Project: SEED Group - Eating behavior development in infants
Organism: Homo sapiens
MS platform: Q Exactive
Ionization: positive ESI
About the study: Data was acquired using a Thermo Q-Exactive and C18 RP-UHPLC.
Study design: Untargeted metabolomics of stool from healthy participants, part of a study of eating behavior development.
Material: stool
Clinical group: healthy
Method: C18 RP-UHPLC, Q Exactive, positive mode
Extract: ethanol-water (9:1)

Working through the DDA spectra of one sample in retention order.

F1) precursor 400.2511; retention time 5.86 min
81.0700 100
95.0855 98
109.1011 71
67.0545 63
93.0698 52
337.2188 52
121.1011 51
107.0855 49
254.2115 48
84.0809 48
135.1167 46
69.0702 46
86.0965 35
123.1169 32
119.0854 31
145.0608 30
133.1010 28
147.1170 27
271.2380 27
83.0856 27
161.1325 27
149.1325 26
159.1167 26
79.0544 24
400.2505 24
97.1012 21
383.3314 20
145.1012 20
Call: Likely formula C21H37NO4S ([M+H]+, ion C21H38NO4S+). Confidence 0.77.
Assigned peaks: 67.0545 C5H7+; 69.0702 C5H9+; 79.0544 C6H7+; 81.0700 C6H9+; 83.0856 C6H11+; 84.0809 C5H10N+; 86.0965 C5H12N+; 93.0698 C7H9+; 95.0855 C7H11+; 97.1012 C7H13+; 107.0855 C8H11+; 109.1011 C8H13+; 119.0854 C9H11+; 121.1011 C9H13+; 123.1169 C9H15+; 135.1167 C10H15+; 145.1012 C11H13+; 147.1170 C11H15+; 149.1325 C11H17+; 159.1167 C12H15+; 161.1325 C12H17+; 254.2115 C15H28NO2+; 337.2188 C20H33O2S+ loss of CH5NO2; 400.2505 C21H38NO4S+ precursor

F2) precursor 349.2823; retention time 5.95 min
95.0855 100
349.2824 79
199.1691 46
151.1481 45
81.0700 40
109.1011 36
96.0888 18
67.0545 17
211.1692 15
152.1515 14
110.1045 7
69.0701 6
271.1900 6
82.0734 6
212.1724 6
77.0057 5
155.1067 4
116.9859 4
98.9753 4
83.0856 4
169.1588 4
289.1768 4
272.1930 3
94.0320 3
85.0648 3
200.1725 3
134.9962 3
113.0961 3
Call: Likely formula C19H38N2O2 ([M+Na]+, ion C19H38N2NaO2+). Class: Carboximidic acids and derivatives. Another ion of the same compound would help confirm this. Confidence 0.92.
Assigned peaks: 67.0545 C5H7+; 69.0701 C5H9+; 81.0700 C6H9+; 95.0855 C7H11+; 109.1011 C8H13+; 151.1481 C11H19+; 199.1691 C12H23O2+; 211.1692 C13H23O2+; 349.2824 C19H38N2NaO2+ precursor

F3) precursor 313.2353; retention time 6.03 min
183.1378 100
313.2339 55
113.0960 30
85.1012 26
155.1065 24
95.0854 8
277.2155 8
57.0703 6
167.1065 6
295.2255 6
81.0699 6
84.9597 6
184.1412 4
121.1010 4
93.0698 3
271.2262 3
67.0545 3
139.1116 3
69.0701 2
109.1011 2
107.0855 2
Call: Level 3: related to the [M+H]+ ion of 8-hydroxy-2-[(1S)-1-hydroxyheptyl]-2,3,4,6,7,8-hexahydrochromen-5-one, CCCCCCC(O)C1CCC2=C(O1)C(O)CCC2=O, with +C2H6 (+30.0470 Da). Ion C18H33O4+, neutral C18H32O4. Treat the relationship as a lead only.
Assigned peaks: 57.0703 C4H9+; 67.0545 C5H7+; 69.0701 C5H9+; 81.0699 C6H9+; 85.1012 C6H13+; 93.0698 C7H9+; 95.0854 C7H11+; 107.0855 C8H11+; 109.1011 C8H13+; 113.0960 C7H13O+; 139.1116 C9H15O+; 155.1065 C9H15O2+; 167.1065 C10H15O2+; 183.1378 C11H19O2+; 277.2155 C18H29O2+ loss of 2 H2O; 295.2255 C18H31O3+ loss of H2O; 313.2339 C18H33O4+ precursor

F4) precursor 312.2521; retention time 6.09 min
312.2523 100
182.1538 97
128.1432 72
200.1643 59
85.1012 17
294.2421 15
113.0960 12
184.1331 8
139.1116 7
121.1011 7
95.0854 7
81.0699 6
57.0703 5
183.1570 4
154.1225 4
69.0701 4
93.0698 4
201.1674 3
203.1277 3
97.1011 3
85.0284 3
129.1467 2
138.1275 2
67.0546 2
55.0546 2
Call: Composition C18H34NO3+; not identified further. Confidence 0.98.
Assigned peaks: 57.0703 C4H9+; 69.0701 C5H9+; 81.0699 C6H9+; 85.1012 C6H13+; 93.0698 C7H9+; 95.0854 C7H11+; 113.0960 C7H13O+; 121.1011 C9H13+; 128.1432 C8H18N+; 139.1116 C9H15O+; 154.1225 C9H16NO+; 182.1538 C11H20NO+; 184.1331 C10H18NO2+; 200.1643 C11H22NO2+; 294.2421 C18H32NO2+ loss of H2O; 312.2523 C18H34NO3+ precursor

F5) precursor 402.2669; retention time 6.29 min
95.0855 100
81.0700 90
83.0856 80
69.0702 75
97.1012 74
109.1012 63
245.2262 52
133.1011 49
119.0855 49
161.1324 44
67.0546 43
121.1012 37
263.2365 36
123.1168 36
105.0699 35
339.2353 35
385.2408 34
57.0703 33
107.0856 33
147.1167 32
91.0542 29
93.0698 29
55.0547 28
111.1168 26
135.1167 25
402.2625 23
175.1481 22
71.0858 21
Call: Likely formula C21H39NO4S ([M+H]+, ion C21H40NO4S+). Confidence 0.95.
Assigned peaks: 55.0547 C4H7+; 57.0703 C4H9+; 67.0546 C5H7+; 69.0702 C5H9+; 71.0858 C5H11+; 81.0700 C6H9+; 83.0856 C6H11+; 91.0542 C7H7+; 93.0698 C7H9+; 95.0855 C7H11+; 97.1012 C7H13+; 105.0699 C8H9+; 107.0856 C8H11+; 109.1012 C8H13+; 111.1168 C8H15+; 119.0855 C9H11+; 121.1012 C9H13+; 123.1168 C9H15+; 135.1167 C10H15+; 147.1167 C11H15+; 161.1324 C12H17+; 175.1481 C13H19+; 245.2262 C18H29+; 263.2365 C18H31O+; 339.2353 C20H35O2S+ loss of CH5NO2; 385.2408 C21H37O4S+ loss of NH3; 402.2625 C21H40NO4S+ precursor
Candidates for C21H39NO4S [M+H]+, with the chance of each: 4-(2-amino-2-carboxyethyl)sulfanyloctadec-5-enoic acid, CCCCCCCCCCCCC=CC(CCC(=O)O)SCC(N)C(=O)O: 0.34; CCCCCCCCC=CCCCCCC(CC(=O)O)SCC(N)C(=O)O (in silico): 0.04; something else: 0.62

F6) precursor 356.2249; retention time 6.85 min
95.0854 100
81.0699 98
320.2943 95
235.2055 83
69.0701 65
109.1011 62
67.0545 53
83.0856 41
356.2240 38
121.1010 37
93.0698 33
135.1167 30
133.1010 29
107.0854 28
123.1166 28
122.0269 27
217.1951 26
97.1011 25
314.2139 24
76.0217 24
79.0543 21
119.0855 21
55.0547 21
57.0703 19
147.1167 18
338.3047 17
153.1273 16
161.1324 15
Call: Composition C19H34NO3S+; not identified further. Confidence 0.94.
Assigned peaks: 55.0547 C4H7+; 57.0703 C4H9+; 67.0545 C5H7+; 69.0701 C5H9+; 76.0217 C2H6NS+; 79.0543 C6H7+; 81.0699 C6H9+; 83.0856 C6H11+; 93.0698 C7H9+; 95.0854 C7H11+; 97.1011 C7H13+; 107.0854 C8H11+; 109.1011 C8H13+; 119.0855 C9H11+; 121.1010 C9H13+; 122.0269 C3H8NO2S+; 123.1166 C9H15+; 135.1167 C10H15+; 147.1167 C11H15+; 153.1273 C10H17O+; 161.1324 C12H17+; 217.1951 C16H25+; 235.2055 C16H27O+; 314.2139 C17H32NO2S+ loss of C2H2O; 356.2240 C19H34NO3S+ precursor

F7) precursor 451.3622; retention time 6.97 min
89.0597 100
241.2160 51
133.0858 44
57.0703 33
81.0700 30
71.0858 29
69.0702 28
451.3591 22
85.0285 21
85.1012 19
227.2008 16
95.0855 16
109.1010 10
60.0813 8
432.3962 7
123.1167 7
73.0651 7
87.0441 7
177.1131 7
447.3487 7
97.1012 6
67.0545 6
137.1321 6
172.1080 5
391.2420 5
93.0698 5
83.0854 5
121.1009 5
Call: Likely formula C24H50O7 ([M+H]+, ion C24H51O7+). Confidence 0.92.
Assigned peaks: 57.0703 C4H9+; 67.0545 C5H7+; 69.0702 C5H9+; 71.0858 C5H11+; 73.0651 C4H9O+; 81.0700 C6H9+; 83.0854 C6H11+; 85.0285 C4H5O2+; 85.1012 C6H13+; 87.0441 C4H7O2+; 93.0698 C7H9+; 95.0855 C7H11+; 97.1012 C7H13+; 109.1010 C8H13+; 121.1009 C9H13+; 123.1167 C9H15+; 137.1321 C10H17+; 227.2008 C14H27O2+; 241.2160 C15H29O2+; 451.3591 C24H51O7+ precursor
Candidates for C24H50O7 [M+H]+, with the chance of each: Hexaethylene glycol monododecyl ether, CCCCCCCCCCCCOCCOCCOCCOCCOCCOCCO: 0.26; something else: 0.74

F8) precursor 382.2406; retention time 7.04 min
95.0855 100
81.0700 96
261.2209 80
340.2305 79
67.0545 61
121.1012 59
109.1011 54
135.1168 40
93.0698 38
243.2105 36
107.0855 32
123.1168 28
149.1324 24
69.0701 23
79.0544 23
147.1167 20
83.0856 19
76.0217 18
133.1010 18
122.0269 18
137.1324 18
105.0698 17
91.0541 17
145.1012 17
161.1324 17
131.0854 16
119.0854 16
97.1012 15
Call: Formula only (level 4): C21H35NO3S, [M+H]+.
Assigned peaks: 67.0545 C5H7+; 69.0701 C5H9+; 76.0217 C2H6NS+; 79.0544 C6H7+; 81.0700 C6H9+; 83.0856 C6H11+; 91.0541 C7H7+; 93.0698 C7H9+; 95.0855 C7H11+; 97.1012 C7H13+; 105.0698 C8H9+; 107.0855 C8H11+; 109.1011 C8H13+; 119.0854 C9H11+; 121.1012 C9H13+; 122.0269 C3H8NO2S+; 123.1168 C9H15+; 131.0854 C10H11+; 135.1168 C10H15+; 137.1324 C10H17+; 145.1012 C11H13+; 147.1167 C11H15+; 149.1324 C11H17+; 161.1324 C12H17+; 243.2105 C18H27+; 261.2209 C18H29O+; 340.2305 C19H34NO2S+ loss of C2H2O

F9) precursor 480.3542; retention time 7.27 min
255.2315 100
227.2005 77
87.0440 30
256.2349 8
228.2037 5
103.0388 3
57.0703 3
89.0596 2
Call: Likely formula C24H46O8 ([M+NH4]+, ion C24H50NO8+). Confidence 0.96.
Assigned peaks: 87.0440 C4H7O2+; 227.2005 C14H27O2+; 255.2315 C16H31O2+
Candidates for C24H46O8 [M+NH4]+, with the chance of each: CCCCCCCCCCCC(=O)OCCOCCOCCOCCOCCOC(C)=O: 0.44; CCCCCCCCCCCC(=O)OCCOCCOCCOCCOCCC(=O)OC: 0.15; CCCCCCCCCCCCCC(=O)OCCOCCOCCOCCOCC(=O)O (in silico): 0.03; something else: 0.38

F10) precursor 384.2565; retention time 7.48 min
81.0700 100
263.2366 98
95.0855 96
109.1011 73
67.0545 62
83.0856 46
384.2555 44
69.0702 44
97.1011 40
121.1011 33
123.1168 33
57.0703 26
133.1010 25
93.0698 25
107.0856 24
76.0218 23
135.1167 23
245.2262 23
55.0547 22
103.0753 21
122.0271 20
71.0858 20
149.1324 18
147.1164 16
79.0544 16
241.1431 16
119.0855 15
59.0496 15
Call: Likely formula C21H37NO3S ([M+H]+, ion C21H38NO3S+). Confidence 0.77.
Assigned peaks: 55.0547 C4H7+; 57.0703 C4H9+; 59.0496 C3H7O+; 67.0545 C5H7+; 69.0702 C5H9+; 71.0858 C5H11+; 76.0218 C2H6NS+; 79.0544 C6H7+; 81.0700 C6H9+; 83.0856 C6H11+; 93.0698 C7H9+; 95.0855 C7H11+; 97.1011 C7H13+; 103.0753 C5H11O2+; 107.0856 C8H11+; 109.1011 C8H13+; 119.0855 C9H11+; 121.1011 C9H13+; 122.0271 C3H8NO2S+; 123.1168 C9H15+; 135.1167 C10H15+; 147.1164 C11H15+; 149.1324 C11H17+; 245.2262 C18H29+; 263.2366 C18H31O+; 384.2555 C21H38NO3S+ precursor

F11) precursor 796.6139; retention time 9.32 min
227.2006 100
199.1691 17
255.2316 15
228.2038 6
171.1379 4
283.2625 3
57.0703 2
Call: Likely formula C42H82O12 ([M+NH4]+, ion C42H86NO12+). Confidence 0.95.
Assigned peaks: 199.1691 C12H23O2+; 227.2006 C14H27O2+; 255.2316 C16H31O2+
Candidates for C42H82O12 [M+NH4]+, with the chance of each: CCCCCCCCCCCC(=O)OCCOCCOCCOCCOCCOCCOCCOCCOCCOC(=O)CCCCCCCCCCC: 0.44; CCCCCCCCCCCCCC(=O)OCCOCCOCCOCCOCCOCCOCCOCCOCCOC(=O)CCCCCCCCC (in silico): 0.06; something else: 0.50

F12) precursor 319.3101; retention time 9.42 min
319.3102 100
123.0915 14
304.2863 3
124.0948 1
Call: Composition C21H39N2+; not identified further. Confidence 0.99.
Assigned peaks: 123.0915 C7H11N2+; 304.2863 C20H36N2+•; 319.3102 C21H39N2+ precursor
